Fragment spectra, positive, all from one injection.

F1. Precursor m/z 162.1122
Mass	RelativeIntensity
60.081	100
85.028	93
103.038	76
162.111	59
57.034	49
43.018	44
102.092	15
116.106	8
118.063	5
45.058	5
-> The ion is C7H16NO3+. Class: Organonitrogen compounds. (p = 1.00).
Peak formulas, by exact mass: 162.111 = C7H16NO3+ (precursor); 116.106 = C6H14NO+ (CH2O2 lost); 103.038 = C4H7O3+ (C3H9N lost); 102.092 = C5H12NO+ (C2H4O2 lost); 85.028 = C4H5O2+ (C3H11NO lost); 60.081 = C3H10N+; 57.034 = C3H5O+; 43.018 = C2H3O+

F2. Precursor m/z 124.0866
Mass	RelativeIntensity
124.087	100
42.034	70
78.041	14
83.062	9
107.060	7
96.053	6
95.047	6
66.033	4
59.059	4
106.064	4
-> The ion is C6H10N3+. Possibly formed in the source. (p = 0.91).
Peak formulas, by exact mass: 124.087 = C6H10N3+ (precursor); 107.060 = C6H7N2+ (NH3 lost); 59.059 = C2H7N2+ (C4H3N lost); 42.034 = C2H4N+ (C4H6N2 lost)

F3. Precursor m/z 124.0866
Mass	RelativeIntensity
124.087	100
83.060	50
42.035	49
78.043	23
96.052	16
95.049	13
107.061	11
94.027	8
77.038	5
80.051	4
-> The ion is C6H10N3+. Possibly formed in the source. (p = 1.00).
Peak formulas, by exact mass: 124.087 = C6H10N3+ (precursor); 107.061 = C6H7N2+ (NH3 lost); 95.049 = C4H5N3+•; 83.060 = C4H7N2+ (C2H3N lost); 42.035 = C2H4N+ (C4H6N2 lost)

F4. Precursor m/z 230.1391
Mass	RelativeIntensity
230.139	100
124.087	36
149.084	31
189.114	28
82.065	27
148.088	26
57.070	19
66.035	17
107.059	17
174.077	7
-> The ion is C12H16N5+. (p = 0.94).
Peak formulas, by exact mass: 230.139 = C12H16N5+ (precursor); 189.114 = C10H13N4+ (C2H3N lost); 174.077 = C8H8N5+ (C4H8 lost); 124.087 = C6H10N3+; 107.059 = C6H7N2+; 82.065 = C5H8N+; 66.035 = C4H4N+; 57.070 = C4H9+

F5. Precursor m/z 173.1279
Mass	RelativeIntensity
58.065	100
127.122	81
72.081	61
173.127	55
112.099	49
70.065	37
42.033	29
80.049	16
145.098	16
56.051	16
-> Ion C8H17N2O2+, likely [M+H]+ of C8H16N2O2; structure open. Class: Carboxylic acids and derivatives. (p = 0.98).
Peak formulas, by exact mass: 173.127 = C8H17N2O2+ (precursor); 145.098 = C6H13N2O2+ (C2H4 lost); 127.122 = C7H15N2+ (CH2O2 lost); 80.049 = C5H6N+ (C3H11NO2 lost); 72.081 = C4H10N+; 70.065 = C4H8N+; 58.065 = C3H8N+; 42.033 = C2H4N+
Ranked candidates for C8H16N2O2 [M+H]+: 10% 2-(3,4-dimethylpiperazin-1-yl)acetic acid, CC1CN(CC(=O)O)CCN1C; 90% something else

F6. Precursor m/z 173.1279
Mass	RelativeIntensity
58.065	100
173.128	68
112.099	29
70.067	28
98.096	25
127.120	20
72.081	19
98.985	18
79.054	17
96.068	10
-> Ion C8H17N2O2+, likely [M+H]+ of C8H16N2O2; structure open. Class: Carboxylic acids and derivatives. (p = 0.96).
Peak formulas, by exact mass: 173.128 = C8H17N2O2+ (precursor); 98.096 = C6H12N+ (C2H5NO2 lost); 79.054 = C6H7+ (C2H10N2O2 lost); 72.081 = C4H10N+; 58.065 = C3H8N+

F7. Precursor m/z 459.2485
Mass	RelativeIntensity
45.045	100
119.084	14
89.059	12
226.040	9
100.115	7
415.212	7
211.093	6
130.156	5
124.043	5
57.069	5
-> No annotation.

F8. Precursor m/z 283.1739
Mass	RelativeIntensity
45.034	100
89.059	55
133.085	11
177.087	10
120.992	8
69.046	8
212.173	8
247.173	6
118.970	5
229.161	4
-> Best structure, with high confidence: Hexaethylene glycol, OCCOCCOCCOCCOCCOCCO (C12H26O7, [M+H]+). Class: Organooxygen compounds. (p = 0.94).
Peak formulas, by exact mass: 133.085 = C6H13O3+ (*CCOCCOCCO); 89.059 = C4H9O2+ (*CCOCCO); 45.034 = C2H5O+
Ranked candidates for C12H26O7 [M+H]+: 94% Hexaethylene glycol, OCCOCCOCCOCCOCCOCCO; 6% something else

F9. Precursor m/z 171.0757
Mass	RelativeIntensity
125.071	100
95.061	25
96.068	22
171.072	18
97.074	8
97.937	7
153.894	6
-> The ion is C7H11N2O3+. Class: Azoles. (p = 1.00).
Peak formulas, by exact mass: 125.071 = C6H9N2O+ (CH2O2 lost); 95.061 = C5H7N2+ (C2H4O3 lost)

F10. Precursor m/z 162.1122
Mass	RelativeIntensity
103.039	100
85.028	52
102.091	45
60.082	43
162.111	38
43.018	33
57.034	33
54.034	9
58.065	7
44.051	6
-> The ion is C7H16NO3+. Class: Organonitrogen compounds. (p = 1.00).
Peak formulas, by exact mass: 162.111 = C7H16NO3+ (precursor); 103.039 = C4H7O3+ (C3H9N lost); 102.091 = C5H12NO+ (C2H4O2 lost); 85.028 = C4H5O2+ (C3H11NO lost); 60.082 = C3H10N+; 58.065 = C3H8N+; 57.034 = C3H5O+; 54.034 = C3H4N+; 43.018 = C2H3O+

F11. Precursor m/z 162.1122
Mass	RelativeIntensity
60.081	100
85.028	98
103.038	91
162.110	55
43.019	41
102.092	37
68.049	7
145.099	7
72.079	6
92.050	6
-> [M]+, C7H16NO3, C[N+](C)(C)CC(O)CC(=O)O, Carnitine [level 2]. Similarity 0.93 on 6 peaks.
Peak formulas, by exact mass: 103.038 = C4H7O3+ (*CC(O)CC(=O)O); 102.092 = C5H12NO+ (C2H4O2 lost); 85.028 = C4H5O2+ acylcarnitine marker; 60.081 = C3H10N+ protonated trimethylamine; 43.019 = C2H3O+

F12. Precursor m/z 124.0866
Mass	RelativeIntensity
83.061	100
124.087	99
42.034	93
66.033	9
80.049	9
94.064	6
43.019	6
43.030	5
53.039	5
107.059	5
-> The ion is C6H10N3+. (p = 1.00).
Peak formulas, by exact mass: 124.087 = C6H10N3+ (precursor); 107.059 = C6H7N2+ (NH3 lost); 83.061 = C4H7N2+ (C2H3N lost); 80.049 = C5H6N+ (CH4N2 lost); 66.033 = C4H4N+ (C2H6N2 lost); 53.039 = C4H5+ (C2H5N3 lost); 42.034 = C2H4N+ (C4H6N2 lost)

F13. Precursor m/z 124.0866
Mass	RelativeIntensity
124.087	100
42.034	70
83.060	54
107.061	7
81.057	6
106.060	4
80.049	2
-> The ion is C6H10N3+. (p = 1.00).
Peak formulas, by exact mass: 124.087 = C6H10N3+ (precursor); 83.060 = C4H7N2+ (C2H3N lost); 42.034 = C2H4N+ (C4H6N2 lost)

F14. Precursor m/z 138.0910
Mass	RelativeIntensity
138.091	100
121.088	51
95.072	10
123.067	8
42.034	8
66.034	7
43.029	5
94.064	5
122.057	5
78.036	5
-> The ion is C8H12NO+. (p = 1.00).
Peak formulas, by exact mass: 138.091 = C8H12NO+ (precursor); 123.067 = C7H9NO+•; 121.088 = C8H11N+•; 66.034 = C4H4N+ (C4H8O lost); 42.034 = C2H4N+ (C6H8O lost)
Ranked candidates: 24% 2,4,6-Trimethylpyridine 1-oxide, Cc1cc(C)[n+]([O-])c(C)c1 as [M+H]+; 13% 1-hydroxy-2,4,5-trimethylpyridin-1-ium, Cc1cc(C)[n+](O)cc1C as [M]+; 9% 1-hydroxy-2,3,6-trimethylpyridin-1-ium, Cc1ccc(C)[n+](O)c1C as [M]+; 7% 1-hydroxy-2,3,4-trimethylpyridin-1-ium, Cc1cc[n+](O)c(C)c1C as [M]+; 4% 2,3,5-trimethyl-1-oxidopyridin-1-ium, Cc1cc(C)c(C)[n+]([O-])c1 as [M+H]+; 43% something else

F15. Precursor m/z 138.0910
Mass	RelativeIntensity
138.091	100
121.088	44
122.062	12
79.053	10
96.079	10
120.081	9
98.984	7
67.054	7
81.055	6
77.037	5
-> The ion is C8H12NO+. (p = 1.00).
Peak formulas, by exact mass: 138.091 = C8H12NO+ (precursor); 121.088 = C8H11N+•; 120.081 = C8H10N+ (H2O lost); 79.053 = C6H7+ (C2H5NO lost); 67.054 = C5H7+ (C3H5NO lost)
Ranked candidates: 5% 2,4,5-trimethyl-1-oxidopyridin-1-ium, Cc1cc(C)[n+]([O-])cc1C as [M+H]+; 5% 1-hydroxy-2,3,4-trimethylpyridin-1-ium, Cc1cc[n+](O)c(C)c1C as [M]+; 4% 2,4,6-Trimethylpyridine 1-oxide, Cc1cc(C)[n+]([O-])c(C)c1 as [M+H]+; 86% something else

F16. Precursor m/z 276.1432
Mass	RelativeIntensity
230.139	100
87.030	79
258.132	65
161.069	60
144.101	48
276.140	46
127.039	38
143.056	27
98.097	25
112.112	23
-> The ion is C12H22NO6+. Class: Carboxylic acids and derivatives. (p = 0.99).
Peak formulas, by exact mass: 258.132 = C12H20NO5+ (H2O lost); 230.139 = C11H20NO4+ (CH2O2 lost); 127.039 = C6H7O3+; 112.112 = C7H14N+; 98.097 = C6H12N+

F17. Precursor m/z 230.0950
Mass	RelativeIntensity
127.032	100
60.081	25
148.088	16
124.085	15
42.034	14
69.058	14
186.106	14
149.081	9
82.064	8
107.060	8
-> C9H15N3O2S, [M+H]+: Ergothioneine or an isomer (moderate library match). [N+](C)(C)(C)C(Cc1c[nH]c(=S)[nH]1)C(=O)[O-]. Class: Organic acids and derivatives / Carboxylic acids and derivatives. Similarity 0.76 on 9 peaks.
Peak formulas, by exact mass: 186.106 = C8H16N3S+ (CO2 lost); 127.032 = C5H7N2S+; 60.081 = C3H10N+; 42.034 = C2H4N+

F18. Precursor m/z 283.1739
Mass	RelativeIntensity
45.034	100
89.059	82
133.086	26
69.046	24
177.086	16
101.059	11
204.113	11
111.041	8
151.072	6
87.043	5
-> Best structure, with high confidence: Hexaethylene glycol, OCCOCCOCCOCCOCCOCCO (C12H26O7, [M+H]+). Class: Organooxygen compounds. (p = 0.93).
Peak formulas, by exact mass: 133.086 = C6H13O3+ (*CCOCCOCCO); 101.059 = C5H9O2+; 89.059 = C4H9O2+ (*CCOCCO); 45.034 = C2H5O+
Ranked candidates for C12H26O7 [M+H]+: 93% Hexaethylene glycol, OCCOCCOCCOCCOCCOCCO; 7% something else

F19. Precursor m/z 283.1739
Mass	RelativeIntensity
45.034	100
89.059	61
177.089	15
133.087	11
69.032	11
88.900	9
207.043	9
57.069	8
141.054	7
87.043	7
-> Best structure, with high confidence: Hexaethylene glycol, OCCOCCOCCOCCOCCOCCO (C12H26O7, [M+H]+). Class: Organooxygen compounds. (p = 0.94).
Peak formulas, by exact mass: 141.054 = C7H9O3+; 133.087 = C6H13O3+ (*CCOCCOCCO); 89.059 = C4H9O2+ (*CCOCCO); 69.032 = C4H5O+; 57.069 = C4H9+; 45.034 = C2H5O+
Ranked candidates for C12H26O7 [M+H]+: 94% Hexaethylene glycol, OCCOCCOCCOCCOCCOCCO; 6% something else

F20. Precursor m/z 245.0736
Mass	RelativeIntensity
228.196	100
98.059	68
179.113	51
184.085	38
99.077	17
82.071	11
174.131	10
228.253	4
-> Unknown.

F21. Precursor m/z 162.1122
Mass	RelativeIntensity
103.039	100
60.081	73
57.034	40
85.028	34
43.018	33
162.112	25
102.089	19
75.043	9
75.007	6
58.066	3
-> The ion is C7H16NO3+. Class: Organonitrogen compounds. (p = 1.00).
Peak formulas, by exact mass: 162.112 = C7H16NO3+ (precursor); 103.039 = C4H7O3+ (C3H9N lost); 85.028 = C4H5O2+ (C3H11NO lost); 75.043 = C3H7O2+ (C4H9NO lost); 75.007 = C2H3O3+ (C5H13N lost); 60.081 = C3H10N+; 57.034 = C3H5O+; 43.018 = C2H3O+

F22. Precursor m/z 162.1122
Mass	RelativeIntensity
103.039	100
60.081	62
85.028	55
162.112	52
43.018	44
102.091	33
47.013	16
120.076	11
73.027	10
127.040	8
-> The ion is C7H16NO3+. (p = 1.00).
Peak formulas, by exact mass: 162.112 = C7H16NO3+ (precursor); 103.039 = C4H7O3+ (C3H9N lost); 102.091 = C5H12NO+ (C2H4O2 lost); 85.028 = C4H5O2+ (C3H11NO lost); 60.081 = C3H10N+; 47.013 = CH3O2+; 43.018 = C2H3O+

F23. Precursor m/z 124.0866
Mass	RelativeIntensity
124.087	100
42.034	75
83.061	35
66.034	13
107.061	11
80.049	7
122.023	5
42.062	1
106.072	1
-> The ion is C6H10N3+. (p = 1.00).
Peak formulas, by exact mass: 124.087 = C6H10N3+ (precursor); 107.061 = C6H7N2+ (NH3 lost); 83.061 = C4H7N2+ (C2H3N lost); 80.049 = C5H6N+ (CH4N2 lost); 66.034 = C4H4N+ (C2H6N2 lost); 42.034 = C2H4N+ (C4H6N2 lost)

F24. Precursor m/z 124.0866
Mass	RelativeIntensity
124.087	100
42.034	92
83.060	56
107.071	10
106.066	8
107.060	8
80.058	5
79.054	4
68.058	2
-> The ion is C6H10N3+. (p = 1.00).
Peak formulas, by exact mass: 124.087 = C6H10N3+ (precursor); 107.060 = C6H7N2+ (NH3 lost); 83.060 = C4H7N2+ (C2H3N lost); 42.034 = C2H4N+ (C4H6N2 lost)

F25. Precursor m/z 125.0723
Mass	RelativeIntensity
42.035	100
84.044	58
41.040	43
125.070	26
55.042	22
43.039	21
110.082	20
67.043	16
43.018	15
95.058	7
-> The ion is C6H9N2O+. (p = 0.91).
Peak formulas, by exact mass: 125.070 = C6H9N2O+ (precursor); 84.044 = C4H6NO+ (C2H3N lost); 43.018 = C2H3O+ (C4H6N2 lost); 42.035 = C2H4N+ (C4H5NO lost); 41.040 = C3H5+ (C3H4N2O lost)

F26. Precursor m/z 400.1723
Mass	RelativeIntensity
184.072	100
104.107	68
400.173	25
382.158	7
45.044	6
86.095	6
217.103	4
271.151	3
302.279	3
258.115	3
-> Unassigned.

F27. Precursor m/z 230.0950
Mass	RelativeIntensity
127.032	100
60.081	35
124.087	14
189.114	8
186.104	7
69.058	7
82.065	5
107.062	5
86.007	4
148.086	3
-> The ion is C9H16N3O2S+. Class: Carboxylic acids and derivatives. (p = 1.00).
Peak formulas, by exact mass: 127.032 = C5H7N2S+; 124.087 = C6H10N3+; 82.065 = C5H8N+; 60.081 = C3H10N+

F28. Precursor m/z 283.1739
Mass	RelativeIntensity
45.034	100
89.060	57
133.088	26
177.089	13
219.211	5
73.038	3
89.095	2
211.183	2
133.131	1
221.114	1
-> Best structure, with high confidence: Hexaethylene glycol, OCCOCCOCCOCCOCCOCCO (C12H26O7, [M+H]+). Class: Organooxygen compounds. (p = 0.96).
Peak formulas, by exact mass: 89.060 = C4H9O2+ (*CCOCCO); 45.034 = C2H5O+
Ranked candidates for C12H26O7 [M+H]+: 96% Hexaethylene glycol, OCCOCCOCCOCCOCCOCCO; 4% something else

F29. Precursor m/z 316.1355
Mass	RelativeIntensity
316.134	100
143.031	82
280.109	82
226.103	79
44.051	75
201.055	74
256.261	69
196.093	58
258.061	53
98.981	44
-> Unknown.

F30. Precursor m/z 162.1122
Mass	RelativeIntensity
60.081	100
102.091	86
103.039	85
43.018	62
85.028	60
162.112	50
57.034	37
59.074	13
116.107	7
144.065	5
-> The ion is C7H16NO3+. Class: Organonitrogen compounds. (p = 1.00).
Peak formulas, by exact mass: 162.112 = C7H16NO3+ (precursor); 116.107 = C6H14NO+ (CH2O2 lost); 103.039 = C4H7O3+ (C3H9N lost); 102.091 = C5H12NO+ (C2H4O2 lost); 85.028 = C4H5O2+ (C3H11NO lost); 60.081 = C3H10N+; 57.034 = C3H5O+; 43.018 = C2H3O+

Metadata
Sample origin: Homo sapiens
Instrument: 6545 Q-TOF LC/MS
Data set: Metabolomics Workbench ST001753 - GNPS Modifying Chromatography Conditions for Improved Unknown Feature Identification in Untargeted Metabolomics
Keywords: GNPS
